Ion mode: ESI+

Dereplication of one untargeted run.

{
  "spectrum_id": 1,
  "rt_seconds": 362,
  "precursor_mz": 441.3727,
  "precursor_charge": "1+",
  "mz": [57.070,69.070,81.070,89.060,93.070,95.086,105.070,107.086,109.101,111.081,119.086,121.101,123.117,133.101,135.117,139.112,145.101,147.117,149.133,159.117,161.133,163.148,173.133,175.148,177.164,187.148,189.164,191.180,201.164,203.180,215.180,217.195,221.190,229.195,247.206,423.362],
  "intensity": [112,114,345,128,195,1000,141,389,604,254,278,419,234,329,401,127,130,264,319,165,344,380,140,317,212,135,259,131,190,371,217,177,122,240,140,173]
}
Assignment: Peaks explained: 121.101 C9H13+, 109.101 C8H13+, 95.086 C7H11+. Ion formula C30H49O2+; adduct and structure open. Confidence 1.00.

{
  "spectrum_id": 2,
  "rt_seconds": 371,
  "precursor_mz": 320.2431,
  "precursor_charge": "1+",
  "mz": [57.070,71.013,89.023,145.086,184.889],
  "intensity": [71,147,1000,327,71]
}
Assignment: Main product ions: 145.086 C7H13O3+, 89.023 C3H5O3+, 71.013 C3H3O2+. Ion formula C16H34NO5+; adduct and structure open. Confidence 0.99.

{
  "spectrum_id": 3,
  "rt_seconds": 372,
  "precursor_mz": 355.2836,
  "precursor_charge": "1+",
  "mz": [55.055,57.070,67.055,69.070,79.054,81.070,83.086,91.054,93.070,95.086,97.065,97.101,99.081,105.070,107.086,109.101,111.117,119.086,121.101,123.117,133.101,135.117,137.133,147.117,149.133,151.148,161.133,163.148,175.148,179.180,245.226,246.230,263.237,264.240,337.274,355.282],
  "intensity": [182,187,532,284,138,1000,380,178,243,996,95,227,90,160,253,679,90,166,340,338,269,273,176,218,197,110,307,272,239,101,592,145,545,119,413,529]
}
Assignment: C21H38O4, [M+H]+: MG 18:2 or an isomer (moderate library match).

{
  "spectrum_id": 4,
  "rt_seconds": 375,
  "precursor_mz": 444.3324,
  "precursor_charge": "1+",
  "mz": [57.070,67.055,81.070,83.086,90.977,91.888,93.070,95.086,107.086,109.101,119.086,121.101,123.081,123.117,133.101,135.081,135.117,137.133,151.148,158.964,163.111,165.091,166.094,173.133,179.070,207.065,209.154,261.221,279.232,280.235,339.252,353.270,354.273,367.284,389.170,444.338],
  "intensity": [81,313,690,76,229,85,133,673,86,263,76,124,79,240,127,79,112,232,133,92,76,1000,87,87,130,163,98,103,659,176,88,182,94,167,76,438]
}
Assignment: C24H46NO6+; most likely C24H42O6 as [M+NH4]+. No structure assigned. Confidence 0.95.

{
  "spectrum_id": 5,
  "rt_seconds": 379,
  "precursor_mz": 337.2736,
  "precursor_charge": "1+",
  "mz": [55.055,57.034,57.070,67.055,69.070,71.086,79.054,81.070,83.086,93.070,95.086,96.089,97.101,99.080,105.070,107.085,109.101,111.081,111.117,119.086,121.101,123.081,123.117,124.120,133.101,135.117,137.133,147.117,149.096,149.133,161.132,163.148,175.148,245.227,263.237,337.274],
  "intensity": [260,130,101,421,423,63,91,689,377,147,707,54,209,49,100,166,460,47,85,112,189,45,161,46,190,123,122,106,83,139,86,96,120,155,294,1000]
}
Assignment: Assigned ions: 95.086 C7H11+, 81.070 C6H9+. Ion formula C21H37O3+; adduct and structure open. Confidence 1.00.

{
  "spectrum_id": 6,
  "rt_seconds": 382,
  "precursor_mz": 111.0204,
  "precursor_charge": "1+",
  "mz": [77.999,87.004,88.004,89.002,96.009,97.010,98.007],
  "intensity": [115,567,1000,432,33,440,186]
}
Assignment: No annotation.

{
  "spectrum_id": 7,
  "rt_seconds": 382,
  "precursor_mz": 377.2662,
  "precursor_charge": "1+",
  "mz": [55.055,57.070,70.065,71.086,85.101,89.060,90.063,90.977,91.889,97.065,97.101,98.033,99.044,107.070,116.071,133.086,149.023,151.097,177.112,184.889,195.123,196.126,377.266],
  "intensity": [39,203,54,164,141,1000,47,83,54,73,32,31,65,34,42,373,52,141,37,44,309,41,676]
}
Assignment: Ion formula C21H38NaO4+; adduct and structure open. This ion alone may not settle the call. Confidence 0.95.

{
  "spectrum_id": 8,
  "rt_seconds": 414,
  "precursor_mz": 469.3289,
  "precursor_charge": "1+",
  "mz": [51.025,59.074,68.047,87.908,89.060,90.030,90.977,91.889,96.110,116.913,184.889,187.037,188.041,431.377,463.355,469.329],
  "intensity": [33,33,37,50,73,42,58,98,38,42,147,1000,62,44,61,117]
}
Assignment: No confident match or formula.

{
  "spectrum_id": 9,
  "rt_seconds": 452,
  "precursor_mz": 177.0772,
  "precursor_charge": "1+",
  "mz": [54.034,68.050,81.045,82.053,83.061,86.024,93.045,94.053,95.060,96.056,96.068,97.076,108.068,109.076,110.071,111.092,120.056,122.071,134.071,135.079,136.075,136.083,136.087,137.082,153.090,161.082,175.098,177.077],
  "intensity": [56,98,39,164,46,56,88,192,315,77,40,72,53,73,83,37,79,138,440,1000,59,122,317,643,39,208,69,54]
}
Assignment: Fragment formulas: 134.071 C7H8N3+, 122.071 C6H8N3+, 95.060 C5H7N2+, 68.050 C4H6N+. Best ion formula, uncertain: C8H9N4O+. Confidence 0.85.

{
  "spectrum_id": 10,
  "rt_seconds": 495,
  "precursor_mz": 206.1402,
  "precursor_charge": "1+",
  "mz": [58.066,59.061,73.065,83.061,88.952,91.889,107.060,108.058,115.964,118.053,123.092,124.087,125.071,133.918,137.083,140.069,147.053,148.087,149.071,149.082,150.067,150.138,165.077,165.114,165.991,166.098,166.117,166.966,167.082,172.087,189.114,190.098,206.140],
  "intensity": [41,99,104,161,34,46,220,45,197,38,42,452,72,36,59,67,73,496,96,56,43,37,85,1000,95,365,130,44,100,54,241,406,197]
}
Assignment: Assigned ions: 165.114 C8H13N4+, 148.087 C8H10N3+. Ion formula C10H16N5+; adduct and structure open. Confidence 0.99.
